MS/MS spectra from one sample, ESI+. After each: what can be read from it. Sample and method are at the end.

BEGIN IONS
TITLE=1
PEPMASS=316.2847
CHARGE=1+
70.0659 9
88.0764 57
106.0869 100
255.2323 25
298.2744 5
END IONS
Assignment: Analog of Lauryl diethanolamide (CCCCCCCCCCCC(=O)N(CCO)CCO); mass difference +28.0313, +C2H4. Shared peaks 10, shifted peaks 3. Formula C18H37NO3, [M+H]+. Probably C2H4 more (chain two carbons longer, or two methyls); the site is not known. RT 30.2 min.
Peak formulas, by exact mass: m/z 70.0659 C4H8N+; m/z 88.0764 C4H10NO+; m/z 106.0869 C4H12NO2+; m/z 255.2323 C16H31O2+ loss of C2H7NO; m/z 298.2744 C18H36NO2+ loss of H2O

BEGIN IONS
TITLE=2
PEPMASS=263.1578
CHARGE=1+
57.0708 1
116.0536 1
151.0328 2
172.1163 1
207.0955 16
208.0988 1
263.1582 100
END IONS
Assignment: C15H23N2S+; most likely C15H22N2S as [M+H]+. No structure assigned. Confidence 0.92. RT 30.3 min.
Peak formulas, by exact mass: m/z 57.0708 C4H9+; m/z 116.0536 C5H10NS+; m/z 151.0328 C7H7N2S+; m/z 172.1163 C9H18NS+ loss of C6H5N; m/z 207.0955 C11H15N2S+ loss of C4H8; m/z 263.1582 C15H23N2S+ (precursor)
Structure candidates for C15H22N2S [M+H]+, most likely first: N,N-dibutyl-1,3-benzothiazol-2-amine, CCCCN(CCCC)c1nc2ccccc2s1 31%; 1-butyl-2-butylsulfanylbenzimidazole, CCCCSc1nc2ccccc2n1CCCC 3%; not listed 66%

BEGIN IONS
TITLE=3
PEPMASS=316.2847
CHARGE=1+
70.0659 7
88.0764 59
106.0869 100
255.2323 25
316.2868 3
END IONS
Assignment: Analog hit: Lauryl diethanolamide | CCCCCCCCCCCC(=O)N(CCO)CCO | [M+H]+ | delta +28.0313 | +C2H4. 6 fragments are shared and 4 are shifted. That gives C18H37NO3 ([M+H]+). Probably C2H4 more (chain two carbons longer, or two methyls); the site is not known. RT 30.2 min.
Peak formulas, by exact mass: m/z 70.0659 C4H8N+; m/z 88.0764 C4H10NO+; m/z 106.0869 C4H12NO2+; m/z 255.2323 C16H31O2+ loss of C2H7NO; m/z 316.2868 C18H38NO3+ (precursor)

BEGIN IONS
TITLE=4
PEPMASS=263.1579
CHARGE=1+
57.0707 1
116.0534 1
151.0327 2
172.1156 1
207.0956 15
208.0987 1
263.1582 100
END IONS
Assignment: C15H23N2S+; most likely C15H22N2S as [M+H]+. No structure assigned. Confidence 0.93. RT 30.4 min.
Peak formulas, by exact mass: m/z 116.0534 C5H10NS+; m/z 151.0327 C7H7N2S+; m/z 172.1156 C9H18NS+ loss of C6H5N; m/z 207.0956 C11H15N2S+ loss of C4H8; m/z 263.1582 C15H23N2S+ (precursor)
Structure candidates for C15H22N2S [M+H]+, most likely first: N,N-dibutyl-1,3-benzothiazol-2-amine, CCCCN(CCCC)c1nc2ccccc2s1 31%; 1-butyl-2-butylsulfanylbenzimidazole, CCCCSc1nc2ccccc2n1CCCC 3%; not listed 66%

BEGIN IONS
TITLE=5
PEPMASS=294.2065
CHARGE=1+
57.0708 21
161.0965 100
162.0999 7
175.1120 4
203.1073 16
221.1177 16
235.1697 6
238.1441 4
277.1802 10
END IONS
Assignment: Ion formula C17H28NO3+; adduct and structure open. Confidence 1.00. RT 30.2 min.
Peak formulas, by exact mass: m/z 57.0708 C4H9+; m/z 161.0965 C11H13O+; m/z 221.1177 C13H17O3+ loss of C4H11N; m/z 235.1697 C15H23O2+ loss of C2H5NO; m/z 238.1441 C13H20NO3+ loss of C4H8; m/z 277.1802 C17H25O3+ loss of NH3

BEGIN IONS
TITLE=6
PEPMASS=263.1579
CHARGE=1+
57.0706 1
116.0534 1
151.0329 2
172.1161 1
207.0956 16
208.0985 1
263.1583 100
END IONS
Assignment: C15H23N2S+; most likely C15H22N2S as [M+H]+. No structure assigned. Confidence 0.92. RT 30.4 min.
Peak formulas, by exact mass: m/z 57.0706 C4H9+; m/z 116.0534 C5H10NS+; m/z 151.0329 C7H7N2S+; m/z 172.1161 C9H18NS+ loss of C6H5N; m/z 207.0956 C11H15N2S+ loss of C4H8; m/z 263.1583 C15H23N2S+ (precursor)
Structure candidates for C15H22N2S [M+H]+, most likely first: N,N-dibutyl-1,3-benzothiazol-2-amine, CCCCN(CCCC)c1nc2ccccc2s1 31%; 1-butyl-2-butylsulfanylbenzimidazole, CCCCSc1nc2ccccc2n1CCCC 3%; not listed 66%

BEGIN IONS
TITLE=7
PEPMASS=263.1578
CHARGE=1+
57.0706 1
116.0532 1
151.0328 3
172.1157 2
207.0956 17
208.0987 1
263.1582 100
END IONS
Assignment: C15H23N2S+; most likely C15H22N2S as [M+H]+. No structure assigned. Confidence 0.92. RT 30.3 min.
Peak formulas, by exact mass: m/z 57.0706 C4H9+; m/z 116.0532 C5H10NS+; m/z 151.0328 C7H7N2S+; m/z 172.1157 C9H18NS+ loss of C6H5N; m/z 207.0956 C11H15N2S+ loss of C4H8; m/z 263.1582 C15H23N2S+ (precursor)
Structure candidates for C15H22N2S [M+H]+, most likely first: N,N-dibutyl-1,3-benzothiazol-2-amine, CCCCN(CCCC)c1nc2ccccc2s1 31%; 1-butyl-2-butylsulfanylbenzimidazole, CCCCSc1nc2ccccc2n1CCCC 3%; not listed 66%

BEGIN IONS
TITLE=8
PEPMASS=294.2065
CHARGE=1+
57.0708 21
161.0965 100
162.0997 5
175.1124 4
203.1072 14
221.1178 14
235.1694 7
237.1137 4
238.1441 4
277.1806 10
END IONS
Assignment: Ion formula C17H28NO3+; adduct and structure open. Confidence 1.00. RT 30.2 min.
Peak formulas, by exact mass: m/z 57.0708 C4H9+; m/z 161.0965 C11H13O+; m/z 175.1124 C12H15O+; m/z 221.1178 C13H17O3+ loss of C4H11N; m/z 235.1694 C15H23O2+ loss of C2H5NO; m/z 238.1441 C13H20NO3+ loss of C4H8; m/z 277.1806 C17H25O3+ loss of NH3

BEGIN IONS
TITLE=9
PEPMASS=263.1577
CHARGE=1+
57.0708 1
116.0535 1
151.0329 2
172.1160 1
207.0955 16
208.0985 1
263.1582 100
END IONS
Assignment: C15H23N2S+; most likely C15H22N2S as [M+H]+. No structure assigned. Confidence 0.92. RT 30.3 min.
Peak formulas, by exact mass: m/z 57.0708 C4H9+; m/z 116.0535 C5H10NS+; m/z 151.0329 C7H7N2S+; m/z 172.1160 C9H18NS+ loss of C6H5N; m/z 207.0955 C11H15N2S+ loss of C4H8; m/z 263.1582 C15H23N2S+ (precursor)
Structure candidates for C15H22N2S [M+H]+, most likely first: N,N-dibutyl-1,3-benzothiazol-2-amine, CCCCN(CCCC)c1nc2ccccc2s1 31%; 1-butyl-2-butylsulfanylbenzimidazole, CCCCSc1nc2ccccc2n1CCCC 3%; not listed 66%

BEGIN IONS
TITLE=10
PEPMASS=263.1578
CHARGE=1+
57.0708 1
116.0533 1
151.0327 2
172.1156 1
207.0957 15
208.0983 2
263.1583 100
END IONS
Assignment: C15H23N2S+; most likely C15H22N2S as [M+H]+. No structure assigned. Confidence 0.92. RT 30.4 min.
Peak formulas, by exact mass: m/z 57.0708 C4H9+; m/z 116.0533 C5H10NS+; m/z 151.0327 C7H7N2S+; m/z 172.1156 C9H18NS+ loss of C6H5N; m/z 207.0957 C11H15N2S+ loss of C4H8; m/z 263.1583 C15H23N2S+ (precursor)
Structure candidates for C15H22N2S [M+H]+, most likely first: N,N-dibutyl-1,3-benzothiazol-2-amine, CCCCN(CCCC)c1nc2ccccc2s1 31%; 1-butyl-2-butylsulfanylbenzimidazole, CCCCSc1nc2ccccc2n1CCCC 3%; not listed 66%

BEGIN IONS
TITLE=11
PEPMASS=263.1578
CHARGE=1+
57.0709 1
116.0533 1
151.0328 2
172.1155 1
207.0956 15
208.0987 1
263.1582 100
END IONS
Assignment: C15H23N2S+; most likely C15H22N2S as [M+H]+. No structure assigned. Confidence 0.93. RT 30.4 min.
Peak formulas, by exact mass: m/z 57.0709 C4H9+; m/z 116.0533 C5H10NS+; m/z 151.0328 C7H7N2S+; m/z 172.1155 C9H18NS+ loss of C6H5N; m/z 207.0956 C11H15N2S+ loss of C4H8; m/z 263.1582 C15H23N2S+ (precursor)
Structure candidates for C15H22N2S [M+H]+, most likely first: N,N-dibutyl-1,3-benzothiazol-2-amine, CCCCN(CCCC)c1nc2ccccc2s1 31%; 1-butyl-2-butylsulfanylbenzimidazole, CCCCSc1nc2ccccc2n1CCCC 3%; not listed 66%

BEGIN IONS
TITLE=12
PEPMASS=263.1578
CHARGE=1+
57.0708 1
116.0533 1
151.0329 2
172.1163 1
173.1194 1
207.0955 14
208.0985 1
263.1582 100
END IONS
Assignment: C15H23N2S+; most likely C15H22N2S as [M+H]+. No structure assigned. Confidence 0.91. RT 30.3 min.
Peak formulas, by exact mass: m/z 57.0708 C4H9+; m/z 116.0533 C5H10NS+; m/z 151.0329 C7H7N2S+; m/z 172.1163 C9H18NS+ loss of C6H5N; m/z 207.0955 C11H15N2S+ loss of C4H8; m/z 263.1582 C15H23N2S+ (precursor)
Structure candidates for C15H22N2S [M+H]+, most likely first: N,N-dibutyl-1,3-benzothiazol-2-amine, CCCCN(CCCC)c1nc2ccccc2s1 31%; 1-butyl-2-butylsulfanylbenzimidazole, CCCCSc1nc2ccccc2n1CCCC 3%; not listed 66%

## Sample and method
Source given for the study: environmental samples
This injection: method: hydroxyl derivatization; material: fracking fluid
Dataset: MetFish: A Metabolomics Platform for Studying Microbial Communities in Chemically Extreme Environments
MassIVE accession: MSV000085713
